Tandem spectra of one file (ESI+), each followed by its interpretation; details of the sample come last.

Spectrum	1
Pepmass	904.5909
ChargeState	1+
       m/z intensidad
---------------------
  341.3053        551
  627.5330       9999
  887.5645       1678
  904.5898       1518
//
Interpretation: Ion C47H87NO13P+, likely [M+NH4]+ of C47H83O13P; structure open. Likely class: Glycerophospholipids. (p = 0.99). Observed at 5.9 min.
Peak assignments: 904.5898 C47H87NO13P+ precursor; 887.5645 C47H84O13P+ loss of NH3; 627.5330 C41H71O4+; 341.3053 C21H41O3+

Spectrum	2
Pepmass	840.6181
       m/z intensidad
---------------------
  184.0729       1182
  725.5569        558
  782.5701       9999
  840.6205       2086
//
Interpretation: No confident match or formula. Observed at 6.0 min.

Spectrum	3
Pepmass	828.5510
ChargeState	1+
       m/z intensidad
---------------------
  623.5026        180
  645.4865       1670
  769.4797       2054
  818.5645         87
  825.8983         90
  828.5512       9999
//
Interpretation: Ion C46H80NNaO8P+, likely [M+Na]+ of C46H80NO8P; structure open. Likely class: Glycerophospholipids. (p = 0.92). Observed at 6.1 min.
Peak assignments: 828.5512 C46H80NNaO8P+ precursor; 769.4797 C43H71NaO8P+ loss of C3H9N

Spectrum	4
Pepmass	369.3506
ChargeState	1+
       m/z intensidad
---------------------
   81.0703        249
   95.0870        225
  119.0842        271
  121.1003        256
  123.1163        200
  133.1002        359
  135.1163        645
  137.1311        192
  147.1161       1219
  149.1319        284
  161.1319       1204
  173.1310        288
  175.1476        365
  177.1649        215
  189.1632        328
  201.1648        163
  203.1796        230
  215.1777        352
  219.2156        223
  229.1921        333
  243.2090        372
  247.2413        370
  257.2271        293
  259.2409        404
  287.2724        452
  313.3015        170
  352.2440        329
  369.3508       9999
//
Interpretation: Ion formula C27H45+; adduct and structure open. Likely class: Steroids and steroid derivatives. (p = 1.00). Observed at 6.1 min.
Peak assignments: 369.3508 C27H45+ precursor; 287.2724 C21H35+ loss of C6H10; 259.2409 C19H31+; 257.2271 C19H29+; 247.2413 C18H31+; 243.2090 C18H27+; 203.1796 C15H23+; 201.1648 C15H21+; 189.1632 C14H21+; 177.1649 C13H21+; 175.1476 C13H19+; 161.1319 C12H17+; 149.1319 C11H17+; 147.1161 C11H15+; 135.1163 C10H15+; 133.1002 C10H13+; 123.1163 C9H15+; 121.1003 C9H13+; 81.0703 C6H9+

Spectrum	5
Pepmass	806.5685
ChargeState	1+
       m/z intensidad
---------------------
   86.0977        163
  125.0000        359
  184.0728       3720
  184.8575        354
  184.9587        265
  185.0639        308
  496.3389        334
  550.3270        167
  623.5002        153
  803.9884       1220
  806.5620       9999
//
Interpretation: Level 3: PC 38:6 | C46H80NO8P | [M+H]+. Observed at 6.2 min.
Peak assignments: 806.5620 C46H81NO8P+ precursor; 550.3270 C30H49NO6P+; 184.0728 C5H15NO4P+; 125.0000 C2H6O4P+; 86.0977 C5H12N+

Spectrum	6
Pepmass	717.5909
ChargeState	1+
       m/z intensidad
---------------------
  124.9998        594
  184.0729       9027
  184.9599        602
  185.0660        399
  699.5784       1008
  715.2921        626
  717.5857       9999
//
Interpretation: SM 35:1;O2, C40H81N2O6P, [M+H]+; sphingomyelin by its class-specific fragments. Sum composition; the individual chains are not resolved. Observed at 6.2 min.
Peak assignments: 717.5857 C40H82N2O6P+ precursor; 699.5784 C40H80N2O5P+ loss of H2O; 184.0729 C5H15NO4P+; 124.9998 C2H6O4P+

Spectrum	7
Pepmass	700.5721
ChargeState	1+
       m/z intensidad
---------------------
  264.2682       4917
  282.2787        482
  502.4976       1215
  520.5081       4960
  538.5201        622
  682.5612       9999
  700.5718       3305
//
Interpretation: Lipid: HexCer 18:1;O2/16:0 (C40H77NO8, [M+H]+). Observed at 6.2 min.
Peak assignments: 700.5718 C40H78NO8+ precursor; 682.5612 C40H76NO7+ loss of H2O; 538.5201 C34H68NO3+; 520.5081 C34H66NO2+; 502.4976 C34H64NO+; 282.2787 C18H36NO+; 264.2682 C18H34N+

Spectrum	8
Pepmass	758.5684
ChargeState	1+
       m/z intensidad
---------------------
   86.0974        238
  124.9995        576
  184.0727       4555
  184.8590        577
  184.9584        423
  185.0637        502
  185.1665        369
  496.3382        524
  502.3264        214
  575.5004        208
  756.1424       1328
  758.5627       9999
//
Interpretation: PC 34:2, C42H80NO8P, [M+H]+; phosphatidylcholine by its class-specific fragments. Observed at 6.3 min.
Peak assignments: 758.5627 C42H81NO8P+ precursor; 575.5004 C37H67O4+; 502.3264 C26H49NO6P+; 496.3382 C24H51NO7P+; 184.0727 C5H15NO4P+; 124.9995 C2H6O4P+; 86.0974 C5H12N+

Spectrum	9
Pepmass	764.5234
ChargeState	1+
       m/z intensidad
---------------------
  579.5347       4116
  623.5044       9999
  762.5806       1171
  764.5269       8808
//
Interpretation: PE 38:6, C43H74NO8P, [M+H]+; phosphatidylethanolamine by its class-specific fragments. Observed at 6.3 min.
Peak assignments: 764.5269 C43H75NO8P+ precursor; 623.5044 C41H67O4+; 579.5347 C37H71O4+

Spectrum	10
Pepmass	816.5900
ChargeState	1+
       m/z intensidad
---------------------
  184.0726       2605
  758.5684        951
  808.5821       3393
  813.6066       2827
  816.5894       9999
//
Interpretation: Lipid: PC O-40:8 (C48H82NO7P, [M+H]+). Observed at 6.6 min.
Peak assignments: 816.5894 C48H83NO7P+ precursor; 184.0726 C5H15NO4P+

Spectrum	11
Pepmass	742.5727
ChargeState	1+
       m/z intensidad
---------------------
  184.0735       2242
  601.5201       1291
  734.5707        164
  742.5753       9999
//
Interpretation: [M+H]+ of PC O-34:3, C42H80NO7P (rule-based lipid annotation). Observed at 6.7 min.
Peak assignments: 742.5753 C42H81NO7P+ precursor; 601.5201 C39H69O4+; 184.0735 C5H15NO4P+

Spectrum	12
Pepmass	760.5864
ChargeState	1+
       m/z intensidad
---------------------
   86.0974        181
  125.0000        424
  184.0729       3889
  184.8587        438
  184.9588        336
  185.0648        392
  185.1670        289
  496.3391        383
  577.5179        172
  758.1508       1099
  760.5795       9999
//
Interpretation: Fragments are those of a phosphatidylcholine. Mass fits PC 34:1, C42H82NO8P, as [M+H]+. Observed at 6.7 min.
Peak assignments: 760.5795 C42H83NO8P+ precursor; 577.5179 C37H69O4+; 496.3391 C24H51NO7P+; 184.0729 C5H15NO4P+; 125.0000 C2H6O4P+; 86.0974 C5H12N+

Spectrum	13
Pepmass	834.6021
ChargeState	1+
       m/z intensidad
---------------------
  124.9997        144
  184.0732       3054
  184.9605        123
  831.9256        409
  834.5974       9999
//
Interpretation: [M+H]+ of PC 40:6, C48H84NO8P (rule-based lipid annotation). Sum composition; the individual chains are not resolved. Observed at 6.7 min.
Peak assignments: 834.5974 C48H85NO8P+ precursor; 184.0732 C5H15NO4P+; 124.9997 C2H6O4P+

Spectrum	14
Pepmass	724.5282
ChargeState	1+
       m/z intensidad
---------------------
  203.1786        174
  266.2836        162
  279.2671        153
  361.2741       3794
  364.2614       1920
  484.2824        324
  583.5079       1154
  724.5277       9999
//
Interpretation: Ion formula C41H75NO7P+; adduct and structure open. Likely class: Glycerophospholipids. (p = 1.00). Observed at 6.7 min.
Peak assignments: 724.5277 C41H75NO7P+ precursor; 583.5079 C39H67O3+; 484.2824 C25H43NO6P+; 361.2741 C23H37O3+; 279.2671 C19H35O+; 266.2836 C18H36N+; 203.1786 C15H23+

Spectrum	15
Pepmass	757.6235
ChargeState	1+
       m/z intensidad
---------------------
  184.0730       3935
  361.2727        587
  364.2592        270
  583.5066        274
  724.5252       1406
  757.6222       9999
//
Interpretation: sphingomyelin; SM 38:2;O2; C43H85N2O6P; [M+H]+. Observed at 6.7 min.
Peak assignments: 757.6222 C43H86N2O6P+ precursor; 364.2592 C18H39NO4P+; 184.0730 C5H15NO4P+

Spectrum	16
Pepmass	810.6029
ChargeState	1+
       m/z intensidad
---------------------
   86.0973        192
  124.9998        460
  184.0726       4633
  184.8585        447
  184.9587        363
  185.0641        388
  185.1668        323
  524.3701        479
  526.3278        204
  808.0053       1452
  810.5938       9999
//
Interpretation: PC 38:4, C46H84NO8P, [M+H]+; phosphatidylcholine by its class-specific fragments. Observed at 6.9 min.
Peak assignments: 810.5938 C46H85NO8P+ precursor; 526.3278 C28H49NO6P+; 524.3701 C26H55NO7P+; 184.0726 C5H15NO4P+; 124.9998 C2H6O4P+; 86.0973 C5H12N+

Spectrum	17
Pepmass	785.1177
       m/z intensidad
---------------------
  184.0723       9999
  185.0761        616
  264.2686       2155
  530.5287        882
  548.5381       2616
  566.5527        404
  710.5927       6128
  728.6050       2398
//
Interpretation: Unassigned. Observed at 6.9 min.

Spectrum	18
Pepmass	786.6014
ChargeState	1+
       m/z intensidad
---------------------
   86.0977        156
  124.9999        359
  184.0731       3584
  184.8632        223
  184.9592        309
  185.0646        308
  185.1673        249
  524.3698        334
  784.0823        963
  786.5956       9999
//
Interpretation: PC 36:2, C44H84NO8P, [M+H]+; phosphatidylcholine by its class-specific fragments. Observed at 6.9 min.
Peak assignments: 786.5956 C44H85NO8P+ precursor; 524.3698 C26H55NO7P+; 184.0731 C5H15NO4P+; 124.9999 C2H6O4P+; 86.0977 C5H12N+

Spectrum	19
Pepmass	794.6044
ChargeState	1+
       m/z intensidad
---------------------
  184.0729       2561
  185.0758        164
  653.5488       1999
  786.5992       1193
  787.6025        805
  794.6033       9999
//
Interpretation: ether phosphatidylcholine; PC O-38:5; C46H84NO7P; [M+H]+. Observed at 7.1 min.
Peak assignments: 794.6033 C46H85NO7P+ precursor; 184.0729 C5H15NO4P+

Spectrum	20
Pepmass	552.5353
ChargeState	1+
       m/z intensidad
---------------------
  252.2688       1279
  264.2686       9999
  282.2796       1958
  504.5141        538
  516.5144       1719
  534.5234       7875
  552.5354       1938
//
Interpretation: Level 3: Cer 18:1;O2/17:0 | C35H69NO3 | [M+H]+. Observed at 7.1 min.
Peak assignments: 552.5354 C35H70NO3+ precursor; 534.5234 C35H68NO2+ loss of H2O; 516.5144 C35H66NO+ loss of 2 H2O; 504.5141 C34H66NO+ loss of CH4O2; 282.2796 C18H36NO+; 264.2686 C18H34N+; 252.2688 C17H34N+

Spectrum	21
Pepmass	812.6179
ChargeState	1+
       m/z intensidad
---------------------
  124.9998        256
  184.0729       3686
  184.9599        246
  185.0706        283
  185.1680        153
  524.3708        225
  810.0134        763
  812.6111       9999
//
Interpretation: phosphatidylcholine; PC 38:3; C46H86NO8P; [M+H]+. Observed at 7.2 min.
Peak assignments: 812.6111 C46H87NO8P+ precursor; 524.3708 C26H55NO7P+; 184.0729 C5H15NO4P+; 124.9998 C2H6O4P+

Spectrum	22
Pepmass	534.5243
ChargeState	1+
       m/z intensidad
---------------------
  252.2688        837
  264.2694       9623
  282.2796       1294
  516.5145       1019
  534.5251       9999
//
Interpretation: Ion formula C35H68NO2+; adduct and structure open. Likely class: Sphingolipids. (p = 1.00). Observed at 7.2 min.
Peak assignments: 534.5251 C35H68NO2+ precursor; 516.5145 C35H66NO+ loss of H2O; 282.2796 C18H36NO+; 264.2694 C18H34N+; 252.2688 C17H34N+

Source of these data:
Species: Mus musculus
Sample: material: plasma; time: 10 months; treatment: maternal control diet plus BPA
Title: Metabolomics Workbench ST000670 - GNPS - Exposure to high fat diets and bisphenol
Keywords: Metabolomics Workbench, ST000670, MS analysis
